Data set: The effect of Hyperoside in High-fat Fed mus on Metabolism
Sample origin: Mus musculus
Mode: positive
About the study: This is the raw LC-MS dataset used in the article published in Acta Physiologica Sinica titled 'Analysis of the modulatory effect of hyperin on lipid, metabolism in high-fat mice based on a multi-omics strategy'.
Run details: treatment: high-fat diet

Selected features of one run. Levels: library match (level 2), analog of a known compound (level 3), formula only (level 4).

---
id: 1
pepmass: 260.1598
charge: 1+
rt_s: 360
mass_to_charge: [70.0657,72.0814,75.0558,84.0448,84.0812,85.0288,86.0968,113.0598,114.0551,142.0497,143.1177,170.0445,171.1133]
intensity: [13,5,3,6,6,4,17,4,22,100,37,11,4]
Likely formula C11H21N3O4 ([M+H]+, ion C11H22N3O4+).
Peaks:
- 171.1133 C8H15N2O2+ loss of C3H7NO2
- 143.1177 C7H15N2O+
- 142.0497 C6H8NO3+
- 114.0551 C5H8NO2+
- 86.0968 C5H12N+
- 84.0812 C5H10N+
- 84.0448 C4H6NO+
- 72.0814 C4H10N+
- 70.0657 C4H8N+

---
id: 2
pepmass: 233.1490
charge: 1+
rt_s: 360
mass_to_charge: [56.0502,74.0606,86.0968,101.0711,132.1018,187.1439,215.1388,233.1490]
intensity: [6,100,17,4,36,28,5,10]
The ion is C10H21N2O4+. Likely class: Carboxylic acids and derivatives.
Peaks:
- 233.1490 C10H21N2O4+ precursor
- 215.1388 C10H19N2O3+ loss of H2O
- 187.1439 C9H19N2O2+ loss of CH2O2
- 132.1018 C6H14NO2+
- 101.0711 C4H9N2O+
- 86.0968 C5H12N+
- 74.0606 C3H8NO+
- 56.0502 C3H6N+

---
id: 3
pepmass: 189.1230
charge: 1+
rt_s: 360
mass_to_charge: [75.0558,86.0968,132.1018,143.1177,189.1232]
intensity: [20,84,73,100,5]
Likely formula C8H16N2O3 ([M+H]+, ion C8H17N2O3+). Likely class: Carboxylic acids and derivatives.
Structure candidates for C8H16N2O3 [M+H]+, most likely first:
- Gly-Ile, CCC(C)C(NC(=O)CN)C(=O)O 0.15
- Gly-Leu, CC(C)CC(NC(=O)CN)C(=O)O 0.12
- not listed 0.73
Peaks:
- 189.1232 C8H17N2O3+ precursor
- 143.1177 C7H15N2O+ loss of CH2O2
- 132.1018 C6H14NO2+ loss of C2H3NO
- 86.0968 C5H12N+
- 75.0558 C2H7N2O+

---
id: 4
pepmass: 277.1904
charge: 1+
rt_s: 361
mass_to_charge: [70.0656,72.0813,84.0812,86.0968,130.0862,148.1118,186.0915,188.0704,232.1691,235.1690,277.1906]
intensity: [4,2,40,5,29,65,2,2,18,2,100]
The ion is C16H25N2O2+.
Peaks:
- 277.1906 C16H25N2O2+ precursor
- 232.1691 C15H22NO+ loss of CH3NO
- 148.1118 C10H14N+
- 130.0862 C6H12NO2+
- 86.0968 C5H12N+
- 84.0812 C5H10N+
- 70.0656 C4H8N+

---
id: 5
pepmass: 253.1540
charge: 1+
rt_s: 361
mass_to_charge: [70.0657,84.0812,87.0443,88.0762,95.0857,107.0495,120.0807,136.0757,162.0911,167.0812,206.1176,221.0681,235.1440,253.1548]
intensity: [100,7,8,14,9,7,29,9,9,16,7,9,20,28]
The ion is C13H21N2O3+.
Peaks:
- 253.1548 C13H21N2O3+ precursor
- 235.1440 C13H19N2O2+ loss of H2O
- 206.1176 C12H16NO2+ loss of CH5NO
- 167.0812 C8H11N2O2+ loss of C5H10O
- 162.0911 C10H12NO+ loss of C3H9NO2
- 136.0757 C8H10NO+
- 120.0807 C8H10N+
- 107.0495 C7H7O+
- 95.0857 C7H11+
- 88.0762 C4H10NO+
- 87.0443 C4H7O2+
- 84.0812 C5H10N+
- 70.0657 C4H8N+

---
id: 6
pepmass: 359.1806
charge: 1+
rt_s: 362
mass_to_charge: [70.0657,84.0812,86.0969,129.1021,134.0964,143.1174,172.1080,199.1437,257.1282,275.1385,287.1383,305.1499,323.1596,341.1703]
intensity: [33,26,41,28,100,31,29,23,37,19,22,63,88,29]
Tentative composition C16H27N2O7+.
Peaks:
- 341.1703 C16H25N2O6+ loss of H2O
- 323.1596 C16H23N2O5+ loss of 2 H2O
- 305.1499 C16H21N2O4+ loss of 3 H2O
- 287.1383 C16H19N2O3+ loss of H8O4
- 275.1385 C15H19N2O3+ loss of CH8O4
- 257.1282 C15H17N2O2+
- 199.1437 C10H19N2O2+
- 143.1174 C7H15N2O+
- 134.0964 C9H12N+
- 129.1021 C6H13N2O+
- 86.0969 C5H12N+
- 84.0812 C5H10N+
- 70.0657 C4H8N+

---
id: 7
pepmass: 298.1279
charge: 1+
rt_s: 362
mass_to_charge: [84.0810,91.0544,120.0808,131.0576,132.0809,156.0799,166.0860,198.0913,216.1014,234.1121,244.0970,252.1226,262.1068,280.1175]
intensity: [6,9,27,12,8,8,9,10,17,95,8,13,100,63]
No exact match. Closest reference: a known compound, O=CC(NC(Cc1ccccc1)C(=O)O)C(O)C(O)C(O)CO ([M+H]+ 328.1391), shifted by -30.0106 (-CH2O). Likely C14H19NO6, observed as [M+H]+. The scaffold is a hypothesis.
Peaks:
- 280.1175 C14H18NO5+ loss of H2O
- 262.1068 C14H16NO4+ loss of 2 H2O
- 252.1226 C13H18NO4+ loss of CH2O2
- 244.0970 C14H14NO3+ loss of 3 H2O
- 234.1121 C13H16NO3+ loss of CH2O2 + H2O
- 216.1014 C13H14NO2+ loss of CH6O4
- 198.0913 C13H12NO+
- 166.0860 C9H12NO2+
- 156.0799 C11H10N+
- 132.0809 C9H10N+
- 120.0808 C8H10N+
- 91.0544 C7H7+

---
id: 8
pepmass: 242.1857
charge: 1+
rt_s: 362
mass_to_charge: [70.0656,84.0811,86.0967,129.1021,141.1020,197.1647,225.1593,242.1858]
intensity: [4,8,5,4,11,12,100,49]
Likely formula C12H23N3O2 ([M+H]+, ion C12H24N3O2+).
Structure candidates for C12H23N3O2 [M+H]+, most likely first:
- 3-(4-aminobutyl)-6-(2-methylpropyl)piperazine-2,5-dione, CC(C)CC1NC(=O)C(CCCCN)NC1=O 0.40
- 3-(4-aminobutyl)-6-[(2S)-butan-2-yl]piperazine-2,5-dione, CCC(C)C1NC(=O)C(CCCCN)NC1=O (in silico) 0.10
- not listed 0.50
Peaks:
- 242.1858 C12H24N3O2+ precursor
- 225.1593 C12H21N2O2+ loss of NH3
- 197.1647 C11H21N2O+ loss of CH3NO
- 141.1020 C7H13N2O+
- 86.0967 C5H12N+
- 84.0811 C5H10N+

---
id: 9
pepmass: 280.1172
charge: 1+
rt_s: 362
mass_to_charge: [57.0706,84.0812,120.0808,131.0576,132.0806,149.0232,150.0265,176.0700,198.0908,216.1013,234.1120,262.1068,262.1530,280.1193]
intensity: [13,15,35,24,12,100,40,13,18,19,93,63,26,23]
The ion is C14H18NO5+. Likely class: Carboxylic acids and derivatives. May be an in-source fragment of 7.
Peaks:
- 280.1193 C14H18NO5+ precursor
- 262.1068 C14H16NO4+ loss of H2O
- 234.1120 C13H16NO3+ loss of CH2O2
- 216.1013 C13H14NO2+ loss of CH2O2 + H2O
- 198.0908 C13H12NO+ loss of CH6O4
- 176.0700 C10H10NO2+
- 149.0232 C8H5O3+
- 132.0806 C9H10N+
- 120.0808 C8H10N+
- 84.0812 C5H10N+
- 57.0706 C4H9+

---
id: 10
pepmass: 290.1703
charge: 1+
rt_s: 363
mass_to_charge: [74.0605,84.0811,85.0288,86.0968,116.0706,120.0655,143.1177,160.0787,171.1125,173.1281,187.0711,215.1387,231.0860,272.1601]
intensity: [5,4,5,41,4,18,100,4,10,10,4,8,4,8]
Likely formula C12H23N3O5 ([M+H]+, ion C12H24N3O5+).
Structure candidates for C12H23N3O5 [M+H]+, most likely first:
- Leu-Ser-Ala, CC(C)CC(N)C(=O)NC(CO)C(=O)NC(C)C(=O)O 0.08
- Ser-Leu-Ala, CC(C)CC(NC(=O)C(N)CO)C(=O)NC(C)C(=O)O 0.07
- Gly-Leu-Thr, CC(C)CC(NC(=O)CN)C(=O)NC(C(=O)O)C(C)O 0.06
- not listed 0.79
Peaks:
- 272.1601 C12H22N3O4+ loss of H2O
- 215.1387 C10H19N2O3+ loss of C2H5NO2
- 173.1281 C8H17N2O2+
- 171.1125 C8H15N2O2+
- 143.1177 C7H15N2O+
- 120.0655 C4H10NO3+
- 86.0968 C5H12N+
- 85.0288 C4H5O2+
- 84.0811 C5H10N+
- 74.0605 C3H8NO+

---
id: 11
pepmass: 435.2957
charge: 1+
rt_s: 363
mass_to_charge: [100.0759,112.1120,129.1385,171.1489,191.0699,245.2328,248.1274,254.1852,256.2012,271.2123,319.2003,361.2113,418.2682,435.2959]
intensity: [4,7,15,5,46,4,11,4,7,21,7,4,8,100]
Formula only (level 4): C23H38N4O4, [M+H]+.
Peaks:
- 435.2959 C23H39N4O4+ precursor
- 361.2113 C20H29N2O4+ loss of C3H10N2
- 271.2123 C13H27N4O2+
- 256.2012 C13H26N3O2+
- 254.1852 C13H24N3O2+
- 248.1274 C14H18NO3+
- 245.2328 C12H29N4O+
- 191.0699 C11H11O3+
- 171.1489 C9H19N2O+
- 129.1385 C7H17N2+
- 112.1120 C7H14N+
- 100.0759 C5H10NO+

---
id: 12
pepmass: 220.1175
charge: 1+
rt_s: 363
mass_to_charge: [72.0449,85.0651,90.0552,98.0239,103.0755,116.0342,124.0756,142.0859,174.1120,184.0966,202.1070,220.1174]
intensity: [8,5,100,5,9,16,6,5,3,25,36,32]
[M+H]+, C9H17NO5, CC(C)(CO)C(O)C(=O)NCCC(=O)O, pantothenic acid [level 2] Isomers are not excluded. (Organic oxygen compounds / Organooxygen compounds).
Peaks:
- 220.1174 C9H18NO5+ precursor
- 202.1070 C9H16NO4+ loss of H2O
- 184.0966 C9H14NO3+ loss of 2 H2O
- 174.1120 C8H16NO3+ loss of CH2O2
- 142.0859 C7H12NO2+ loss of C2H6O3
- 124.0756 C7H10NO+ loss of C2H8O4
- 116.0342 C4H6NO3+ from *C(=O)NCCC(=O)O
- 103.0755 C5H11O2+ from *C(O)C(C)(C)CO
- 98.0239 C4H4NO2+
- 90.0552 C3H8NO2+
- 85.0651 C5H9O+
- 72.0449 C3H6NO+

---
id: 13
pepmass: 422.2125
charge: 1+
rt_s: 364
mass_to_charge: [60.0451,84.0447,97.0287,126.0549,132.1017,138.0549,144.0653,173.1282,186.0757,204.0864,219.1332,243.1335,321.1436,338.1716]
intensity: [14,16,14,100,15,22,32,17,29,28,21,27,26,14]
Likely formula C17H31N3O9 ([M+H]+, ion C17H32N3O9+).
Structure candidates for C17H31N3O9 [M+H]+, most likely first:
- CC(=O)NC1C(OCC(N)C(=O)NC(CC(C)C)C(=O)O)OC(CO)C(O)C1O (in silico) 0.07
- CCC(C)C(NC(=O)C(N)COC1OC(CO)C(O)C(O)C1NC(C)=O)C(=O)O (in silico) 0.07
- not listed 0.86
Peaks:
- 338.1716 C16H24N3O5+ loss of CH8O4
- 321.1436 C16H21N2O5+
- 243.1335 C11H19N2O4+
- 219.1332 C9H19N2O4+
- 204.0864 C8H14NO5+
- 186.0757 C8H12NO4+
- 173.1282 C8H17N2O2+
- 144.0653 C6H10NO3+
- 138.0549 C7H8NO2+
- 132.1017 C6H14NO2+
- 126.0549 C6H8NO2+
- 97.0287 C5H5O2+
- 84.0447 C4H6NO+
- 60.0451 C2H6NO+

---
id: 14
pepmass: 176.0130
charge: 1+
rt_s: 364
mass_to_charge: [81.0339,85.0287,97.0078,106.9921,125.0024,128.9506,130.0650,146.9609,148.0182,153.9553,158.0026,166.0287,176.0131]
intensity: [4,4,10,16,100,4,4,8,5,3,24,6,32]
Unknown.

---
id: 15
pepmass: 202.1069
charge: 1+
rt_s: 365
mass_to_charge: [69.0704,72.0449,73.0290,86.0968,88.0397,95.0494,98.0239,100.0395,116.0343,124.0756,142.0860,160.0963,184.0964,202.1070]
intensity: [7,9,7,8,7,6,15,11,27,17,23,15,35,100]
The ion is C9H16NO4+. Likely class: Organooxygen compounds.
Peaks:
- 202.1070 C9H16NO4+ precursor
- 184.0964 C9H14NO3+ loss of H2O
- 160.0963 C7H14NO3+ loss of C2H2O
- 142.0860 C7H12NO2+ loss of C2H4O2
- 124.0756 C7H10NO+ loss of C2H6O3
- 116.0343 C4H6NO3+ loss of C5H10O
- 100.0395 C4H6NO2+
- 98.0239 C4H4NO2+
- 95.0494 C6H7O+
- 88.0397 C3H6NO2+
- 86.0968 C5H12N+
- 73.0290 C3H5O2+
- 72.0449 C3H6NO+
- 69.0704 C5H9+

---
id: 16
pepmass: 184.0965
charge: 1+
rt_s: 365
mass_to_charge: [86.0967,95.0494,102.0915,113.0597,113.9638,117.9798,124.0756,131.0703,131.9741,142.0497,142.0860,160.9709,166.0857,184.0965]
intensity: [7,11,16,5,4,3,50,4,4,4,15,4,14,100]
The ion is C9H14NO3+.
Peaks:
- 184.0965 C9H14NO3+ precursor
- 166.0857 C9H12NO2+ loss of H2O
- 142.0860 C7H12NO2+ loss of C2H2O
- 142.0497 C6H8NO3+ loss of C3H6
- 131.0703 C6H11O3+ loss of C3H3N
- 124.0756 C7H10NO+ loss of C2H4O2
- 113.0597 C6H9O2+ loss of C3H5NO
- 102.0915 C5H12NO+ loss of C4H2O2
- 95.0494 C6H7O+ loss of C3H7NO2
- 86.0967 C5H12N+ loss of C4H2O3

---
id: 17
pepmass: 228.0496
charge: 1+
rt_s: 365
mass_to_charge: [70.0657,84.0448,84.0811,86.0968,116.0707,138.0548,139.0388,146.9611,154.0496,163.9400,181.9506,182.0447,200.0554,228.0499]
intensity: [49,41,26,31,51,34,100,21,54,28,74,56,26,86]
The ion is C9H10NO6+.
Peaks:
- 228.0499 C9H10NO6+ precursor
- 200.0554 C8H10NO5+ loss of CO
- 182.0447 C8H8NO4+ loss of CH2O2
- 154.0496 C7H8NO3+ loss of C2H2O3
- 139.0388 C7H7O3+ loss of C2H3NO3
- 138.0548 C7H8NO2+ loss of C2H2O4
- 84.0448 C4H6NO+

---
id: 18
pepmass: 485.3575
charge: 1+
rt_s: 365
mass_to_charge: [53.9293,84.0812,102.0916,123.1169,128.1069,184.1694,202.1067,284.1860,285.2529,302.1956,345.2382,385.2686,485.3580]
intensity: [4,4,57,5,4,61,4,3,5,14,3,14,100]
Likely formula C26H48N2O6 ([M+H]+, ion C26H49N2O6+). Likely class: Piperidines.
Structure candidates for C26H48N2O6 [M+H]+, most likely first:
- CC1(C)CC(OC(=O)CCC(=O)OC2CC(C)(C)N(CCO)C(C)(C)C2)CC(C)(C)N1CCO 0.49
- CCON1C(C)(C)CC(OC(=O)CCC(=O)OC2CC(C)(C)N(OCC)C(C)(C)C2)CC1(C)C 0.05
- not listed 0.46
Peaks:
- 485.3580 C26H49N2O6+ precursor
- 385.2686 C20H37N2O5+
- 345.2382 C17H33N2O5+
- 302.1956 C15H28NO5+
- 285.2529 C16H33N2O2+
- 284.1860 C15H26NO4+
- 202.1067 C9H16NO4+
- 184.1694 C11H22NO+
- 128.1069 C7H14NO+
- 123.1169 C9H15+
- 102.0916 C5H12NO+
- 84.0812 C5H10N+

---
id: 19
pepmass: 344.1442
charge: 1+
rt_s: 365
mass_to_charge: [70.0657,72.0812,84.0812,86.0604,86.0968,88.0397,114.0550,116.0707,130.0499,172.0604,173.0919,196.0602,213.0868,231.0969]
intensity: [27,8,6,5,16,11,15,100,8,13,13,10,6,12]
Likely formula C14H21N3O7 ([M+H]+, ion C14H22N3O7+).
Structure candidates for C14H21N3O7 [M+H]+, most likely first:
- CC(=O)NC(C)C(=O)NC(CC(=O)O)C(=O)N1CCCC1C(=O)O (in silico) 0.19
- not listed 0.81
Peaks:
- 231.0969 C9H15N2O5+
- 213.0868 C9H13N2O4+
- 196.0602 C9H10NO4+
- 173.0919 C7H13N2O3+
- 172.0604 C7H10NO4+
- 130.0499 C5H8NO3+
- 116.0707 C5H10NO2+
- 114.0550 C5H8NO2+
- 88.0397 C3H6NO2+
- 86.0968 C5H12N+
- 86.0604 C4H8NO+
- 84.0812 C5H10N+
- 72.0812 C4H10N+
- 70.0657 C4H8N+

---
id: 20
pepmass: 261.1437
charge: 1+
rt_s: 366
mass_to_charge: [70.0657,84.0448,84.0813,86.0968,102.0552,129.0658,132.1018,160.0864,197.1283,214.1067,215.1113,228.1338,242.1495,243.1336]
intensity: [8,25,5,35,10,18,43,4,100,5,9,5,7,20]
The ion is C11H21N2O5+. Likely class: Carboxylic acids and derivatives.
Peaks:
- 243.1336 C11H19N2O4+ loss of H2O
- 214.1067 C10H16NO4+ loss of CH5NO
- 197.1283 C10H17N2O2+ loss of CH2O2 + H2O
- 132.1018 C6H14NO2+
- 129.0658 C5H9N2O2+
- 102.0552 C4H8NO2+
- 86.0968 C5H12N+
- 84.0813 C5H10N+
- 84.0448 C4H6NO+
- 70.0657 C4H8N+

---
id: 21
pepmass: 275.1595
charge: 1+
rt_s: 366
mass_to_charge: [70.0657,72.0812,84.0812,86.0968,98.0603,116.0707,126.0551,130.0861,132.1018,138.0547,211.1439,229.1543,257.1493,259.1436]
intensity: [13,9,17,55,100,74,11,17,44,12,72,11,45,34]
The ion is C12H23N2O5+. This ion alone may not settle the call.
Peaks:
- 257.1493 C12H21N2O4+ loss of H2O
- 229.1543 C11H21N2O3+ loss of CH2O2
- 211.1439 C11H19N2O2+ loss of CH2O2 + H2O
- 138.0547 C7H8NO2+
- 132.1018 C6H14NO2+
- 130.0861 C6H12NO2+
- 126.0551 C6H8NO2+
- 116.0707 C5H10NO2+
- 98.0603 C5H8NO+
- 86.0968 C5H12N+
- 84.0812 C5H10N+
- 72.0812 C4H10N+
- 70.0657 C4H8N+

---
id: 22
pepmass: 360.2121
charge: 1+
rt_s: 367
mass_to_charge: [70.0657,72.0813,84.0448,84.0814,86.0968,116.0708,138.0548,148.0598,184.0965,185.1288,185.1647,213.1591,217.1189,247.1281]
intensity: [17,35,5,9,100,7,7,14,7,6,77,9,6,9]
Likely formula C16H29N3O6 ([M+H]+, ion C16H30N3O6+). Likely class: Polypeptides.
Structure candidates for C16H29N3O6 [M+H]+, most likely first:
- Ile-Val-Glu, CCC(C)C(N)C(=O)NC(C(=O)NC(CCC(=O)O)C(=O)O)C(C)C 0.48
- Leu-Val-Glu, CC(C)CC(N)C(=O)NC(C(=O)NC(CCC(=O)O)C(=O)O)C(C)C 0.06
- Val-Ile-Glu, CCC(C)C(NC(=O)C(N)C(C)C)C(=O)NC(CCC(=O)O)C(=O)O 0.04
- not listed 0.42
Peaks:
- 247.1281 C10H19N2O5+
- 217.1189 C9H17N2O4+
- 213.1591 C11H21N2O2+
- 185.1647 C10H21N2O+
- 185.1288 C9H17N2O2+
- 184.0965 C9H14NO3+
- 148.0598 C5H10NO4+
- 138.0548 C7H8NO2+
- 116.0708 C5H10NO2+
- 86.0968 C5H12N+
- 84.0814 C5H10N+
- 84.0448 C4H6NO+
- 72.0813 C4H10N+
- 70.0657 C4H8N+

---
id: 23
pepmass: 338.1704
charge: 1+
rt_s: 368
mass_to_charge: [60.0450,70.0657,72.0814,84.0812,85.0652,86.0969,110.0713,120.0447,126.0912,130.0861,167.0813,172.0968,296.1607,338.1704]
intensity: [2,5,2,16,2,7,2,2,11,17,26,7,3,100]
Tentative composition C16H24N3O5+.
Peaks:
- 338.1704 C16H24N3O5+ precursor
- 296.1607 C14H22N3O4+ loss of C2H2O
- 172.0968 C8H14NO3+
- 167.0813 C8H11N2O2+
- 130.0861 C6H12NO2+
- 126.0912 C7H12NO+
- 120.0447 C7H6NO+
- 110.0713 C5H8N3+
- 86.0969 C5H12N+
- 85.0652 C5H9O+
- 84.0812 C5H10N+
- 72.0814 C4H10N+
- 70.0657 C4H8N+
- 60.0450 C2H6NO+

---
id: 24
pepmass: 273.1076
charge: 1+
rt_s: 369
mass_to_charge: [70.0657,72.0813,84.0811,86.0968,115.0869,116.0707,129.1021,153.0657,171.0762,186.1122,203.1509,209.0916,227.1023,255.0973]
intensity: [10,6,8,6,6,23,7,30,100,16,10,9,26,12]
Likely formula C11H16N2O6 ([M+H]+, ion C11H17N2O6+).
Peaks:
- 255.0973 C11H15N2O5+ loss of H2O
- 227.1023 C10H15N2O4+ loss of CH2O2
- 209.0916 C10H13N2O3+ loss of CH2O2 + H2O
- 186.1122 C9H16NO3+ loss of C2HNO3
- 171.0762 C7H11N2O3+
- 153.0657 C7H9N2O2+
- 129.1021 C6H13N2O+
- 116.0707 C5H10NO2+
- 115.0869 C5H11N2O+
- 86.0968 C5H12N+
- 84.0811 C5H10N+
- 72.0813 C4H10N+
- 70.0657 C4H8N+

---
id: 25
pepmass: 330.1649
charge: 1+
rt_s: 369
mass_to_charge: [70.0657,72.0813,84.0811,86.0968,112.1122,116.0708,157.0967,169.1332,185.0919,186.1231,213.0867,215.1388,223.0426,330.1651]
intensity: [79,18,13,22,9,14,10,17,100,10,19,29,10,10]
Likely formula C14H23N3O6 ([M+H]+, ion C14H24N3O6+).
Peaks:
- 330.1651 C14H24N3O6+ precursor
- 215.1388 C10H19N2O3+
- 213.0867 C9H13N2O4+
- 186.1231 C8H16N3O2+
- 185.0919 C8H13N2O3+
- 169.1332 C9H17N2O+
- 157.0967 C7H13N2O2+
- 116.0708 C5H10NO2+
- 112.1122 C7H14N+
- 86.0968 C5H12N+
- 84.0811 C5H10N+
- 72.0813 C4H10N+
- 70.0657 C4H8N+

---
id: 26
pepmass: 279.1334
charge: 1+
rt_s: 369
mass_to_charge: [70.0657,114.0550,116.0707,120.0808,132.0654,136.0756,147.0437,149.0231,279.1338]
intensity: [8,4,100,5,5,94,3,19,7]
tyrosyl-proline, C14H18N2O4, [M+H]+, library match (level 2). SMILES NC(Cc1ccc(O)cc1)C(=O)N1CCCC1C(=O)O Isomers are not excluded. Class: Organic acids and derivatives > Carboxylic acids and derivatives.
Peaks:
- 279.1338 C14H19N2O4+ precursor
- 149.0231 C8H5O3+
- 147.0437 C9H7O2+
- 136.0756 C8H10NO+ tyrosine immonium
- 116.0707 C5H10NO2+ from *N1CCCC1C(=O)O
- 114.0550 C5H8NO2+ from *N1CCCC1C(=O)O
- 70.0657 C4H8N+ pyrrolinium (proline/pyrrolidine immonium)

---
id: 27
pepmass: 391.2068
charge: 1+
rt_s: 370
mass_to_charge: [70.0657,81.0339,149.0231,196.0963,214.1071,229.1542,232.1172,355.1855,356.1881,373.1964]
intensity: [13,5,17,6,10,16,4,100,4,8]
Likely formula C17H30N2O8 ([M+H]+, ion C17H31N2O8+). Likely class: Carboxylic acids and derivatives.
Structure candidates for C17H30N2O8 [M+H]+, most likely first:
- CC(C)CC(NC(=O)C1CCCN1CC(=O)C(O)C(O)C(O)CO)C(=O)O (in silico) 0.11
- CCC(C)C(NC(=O)C1CCCN1CC(=O)C(O)C(O)C(O)CO)C(=O)O (in silico) 0.03
- not listed 0.86
Peaks:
- 373.1964 C17H29N2O7+ loss of H2O
- 355.1855 C17H27N2O6+ loss of 2 H2O
- 229.1542 C11H21N2O3+
- 214.1071 C10H16NO4+
- 196.0963 C10H14NO3+
- 149.0231 C8H5O3+
- 81.0339 C5H5O+
- 70.0657 C4H8N+

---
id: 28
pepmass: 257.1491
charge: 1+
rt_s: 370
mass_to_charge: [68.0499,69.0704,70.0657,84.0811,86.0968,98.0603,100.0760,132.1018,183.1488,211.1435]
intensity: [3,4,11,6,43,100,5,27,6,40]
Level 3: related to the [M+H]+ ion of Pro-ile, CCC(C)C(NC(=O)C1CCCN1)C(=O)O, with +CO (+27.9949 Da). So [M+H]+ of C12H20N2O4. The formula is firmer than the structure.
Peaks:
- 211.1435 C11H19N2O2+ loss of CH2O2
- 183.1488 C10H19N2O+ loss of C2H2O3
- 132.1018 C6H14NO2+
- 100.0760 C5H10NO+
- 98.0603 C5H8NO+
- 86.0968 C5H12N+
- 84.0811 C5H10N+
- 70.0657 C4H8N+
- 69.0704 C5H9+

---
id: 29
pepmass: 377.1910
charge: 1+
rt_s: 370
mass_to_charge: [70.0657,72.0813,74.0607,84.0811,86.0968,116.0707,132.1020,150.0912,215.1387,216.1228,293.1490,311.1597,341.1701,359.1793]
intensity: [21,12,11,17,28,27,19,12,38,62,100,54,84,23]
Likely formula C16H28N2O8 ([M+H]+, ion C16H29N2O8+). Likely class: Carboxylic acids and derivatives.
Structure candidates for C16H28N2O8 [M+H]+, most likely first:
- CC(C)C(NCC(=O)C(O)C(O)C(O)CO)C(=O)N1CCCC1C(=O)O (in silico) 0.09
- CC(C)C(NCC1(O)OC(CO)C(O)C1O)C(=O)N1CCCC1C(=O)O (in silico) 0.05
- not listed 0.86
Peaks:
- 341.1701 C16H25N2O6+ loss of 2 H2O
- 311.1597 C15H23N2O5+ loss of CH6O3
- 293.1490 C15H21N2O4+ loss of CH8O4
- 216.1228 C10H18NO4+
- 215.1387 C10H19N2O3+
- 150.0912 C9H12NO+
- 132.1020 C6H14NO2+
- 116.0707 C5H10NO2+
- 86.0968 C5H12N+
- 84.0811 C5H10N+
- 74.0607 C3H8NO+
- 72.0813 C4H10N+
- 70.0657 C4H8N+

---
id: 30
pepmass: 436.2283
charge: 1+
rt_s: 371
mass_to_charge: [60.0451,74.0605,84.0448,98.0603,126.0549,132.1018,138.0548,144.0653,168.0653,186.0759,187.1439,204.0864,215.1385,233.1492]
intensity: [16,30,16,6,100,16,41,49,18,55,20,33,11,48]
Likely formula C18H33N3O9 ([M+H]+, ion C18H34N3O9+). Likely class: Organooxygen compounds.
Structure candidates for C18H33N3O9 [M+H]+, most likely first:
- CC(=O)NC1C(OC(C)C(N)C(=O)NC(CC(C)C)C(=O)O)OC(CO)C(O)C1O (in silico) 0.10
- CCC(C)C(NC(=O)C(N)C(C)OC1OC(CO)C(O)C(O)C1NC(C)=O)C(=O)O (in silico) 0.06
- not listed 0.84
Peaks:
- 233.1492 C10H21N2O4+
- 215.1385 C10H19N2O3+
- 204.0864 C8H14NO5+
- 187.1439 C9H19N2O2+
- 186.0759 C8H12NO4+
- 168.0653 C8H10NO3+
- 144.0653 C6H10NO3+
- 138.0548 C7H8NO2+
- 132.1018 C6H14NO2+
- 126.0549 C6H8NO2+
- 98.0603 C5H8NO+
- 84.0448 C4H6NO+
- 74.0605 C3H8NO+
- 60.0451 C2H6NO+

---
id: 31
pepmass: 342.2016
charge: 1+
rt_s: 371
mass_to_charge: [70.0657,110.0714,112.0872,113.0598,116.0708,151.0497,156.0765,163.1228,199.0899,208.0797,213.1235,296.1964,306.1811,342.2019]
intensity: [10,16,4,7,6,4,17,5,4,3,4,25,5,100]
Tentative composition C16H28N3O5+.
Peaks:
- 342.2019 C16H28N3O5+ precursor
- 306.1811 C16H24N3O3+ loss of 2 H2O
- 296.1964 C15H26N3O3+ loss of CH2O2
- 213.1235 C10H17N2O3+
- 163.1228 C10H15N2+
- 156.0765 C6H10N3O2+
- 151.0497 C7H7N2O2+
- 116.0708 C5H10NO2+
- 113.0598 C6H9O2+
- 112.0872 C5H10N3+
- 110.0714 C5H8N3+
- 70.0657 C4H8N+

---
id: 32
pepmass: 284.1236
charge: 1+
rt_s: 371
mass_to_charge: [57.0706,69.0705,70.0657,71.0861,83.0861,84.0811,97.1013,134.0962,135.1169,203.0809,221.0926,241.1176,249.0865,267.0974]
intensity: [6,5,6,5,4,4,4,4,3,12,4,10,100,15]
The ion is C12H18N3O5+. Likely class: Carboxylic acids and derivatives.
Peaks:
- 267.0974 C12H15N2O5+ loss of NH3
- 249.0865 C12H13N2O4+ loss of H2O + NH3
- 241.1176 C11H17N2O4+ loss of HNCO
- 203.0809 C11H11N2O2+ loss of CH7NO3
- 83.0861 C6H11+
- 71.0861 C5H11+
- 70.0657 C4H8N+
- 69.0705 C5H9+
- 57.0706 C4H9+

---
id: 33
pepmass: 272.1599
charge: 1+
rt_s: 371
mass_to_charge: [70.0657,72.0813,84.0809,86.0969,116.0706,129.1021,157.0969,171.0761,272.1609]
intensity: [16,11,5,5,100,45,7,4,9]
Likely formula C12H21N3O4 ([M+H]+, ion C12H22N3O4+).
Structure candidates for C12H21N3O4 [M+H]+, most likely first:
- Val-Gly-Pro, CC(C)C(N)C(=O)NCC(=O)N1CCCC1C(=O)O 0.08
- Gly-Val-Pro, CC(C)C(NC(=O)CN)C(=O)N1CCCC1C(=O)O 0.08
- not listed 0.84
Peaks:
- 272.1609 C12H22N3O4+ precursor
- 171.0761 C7H11N2O3+
- 157.0969 C7H13N2O2+
- 129.1021 C6H13N2O+
- 116.0706 C5H10NO2+
- 86.0969 C5H12N+
- 84.0809 C5H10N+
- 72.0813 C4H10N+
- 70.0657 C4H8N+
